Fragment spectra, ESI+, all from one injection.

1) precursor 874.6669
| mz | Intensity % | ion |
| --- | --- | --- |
| 184.074 | 100 | C12H10NO+ |
| 185.076 | 7 |  |
| 874.668 | 5 | C52H93NO7P+ precursor |
| 817.599 | 3 |  |
| 872.643 | 2 |  |
Annotation?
[M+H]+ of PC O-44:7, C52H92NO7P (rule-based lipid annotation). Only the total of carbons and double bonds is known. RT = 587 s

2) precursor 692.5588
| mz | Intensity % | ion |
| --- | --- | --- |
| 184.075 | 100 | C12H10NO+ |
| 549.500 | 20 | C32H70O4P+ |
| 551.501 | 13 | C35H67O4+ |
| 692.557 | 13 | C38H79NO7P+ precursor |
| 247.240 | 11 |  |
| 185.077 | 9 |  |
| 125.008 | 7 |  |
| 184.114 | 6 |  |
| 111.118 | 6 |  |
| 311.258 | 6 | C19H35O3+ |
What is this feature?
[M+H]+ of LPC 30:0, C38H78NO7P. RT = 593 s

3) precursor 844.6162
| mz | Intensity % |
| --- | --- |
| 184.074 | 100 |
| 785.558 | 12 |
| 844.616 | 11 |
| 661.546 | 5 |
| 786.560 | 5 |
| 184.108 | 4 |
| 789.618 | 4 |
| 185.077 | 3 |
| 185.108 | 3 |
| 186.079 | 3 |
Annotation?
ether phosphatidylcholine; PC O-42:8; C50H86NO7P; [M+H]+. RT = 601 s

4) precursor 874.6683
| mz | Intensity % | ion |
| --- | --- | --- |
| 184.074 | 100 | C5H15NO4P+ |
| 874.665 | 11 | C52H93NO7P+ precursor |
| 817.613 | 4 |  |
| 813.570 | 3 |  |
| 125.002 | 2 |  |
| 185.077 | 2 |  |
| 604.522 | 2 |  |
| 871.632 | 2 |  |
Best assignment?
ether phosphatidylcholine; PC O-44:7; C52H92NO7P; [M+H]+. RT = 618 s

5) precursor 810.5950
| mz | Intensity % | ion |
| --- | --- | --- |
| 184.075 | 100 | C12H10NO+ |
| 146.983 | 16 | C4H4O4P+ |
| 810.599 | 13 | C46H85NO8P+ precursor |
| 625.518 | 10 |  |
| 808.576 | 8 |  |
| 751.527 | 8 | C43H76O8P+ |
| 605.545 | 7 | C39H73O4+ |
| 749.497 | 7 |  |
| 627.534 | 7 | C41H71O4+ |
| 626.514 | 4 | C40H68NO4+ |
Annotation?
Likely formula C46H84NO8P ([M+H]+, ion C46H85NO8P+). Likely class: Glycerophospholipids. RT = 633 s

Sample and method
Organism or sample type: Homo sapiens
MS platform: maXis
Study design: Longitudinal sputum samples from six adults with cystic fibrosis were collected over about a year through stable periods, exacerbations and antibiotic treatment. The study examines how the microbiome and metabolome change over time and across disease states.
Clinical group: cystic fibrosis
Method: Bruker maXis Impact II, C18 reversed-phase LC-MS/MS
Material: sputum
Extract: ethyl acetate and methanol
Dataset: Longitudinal CF Sputum Samples
MassIVE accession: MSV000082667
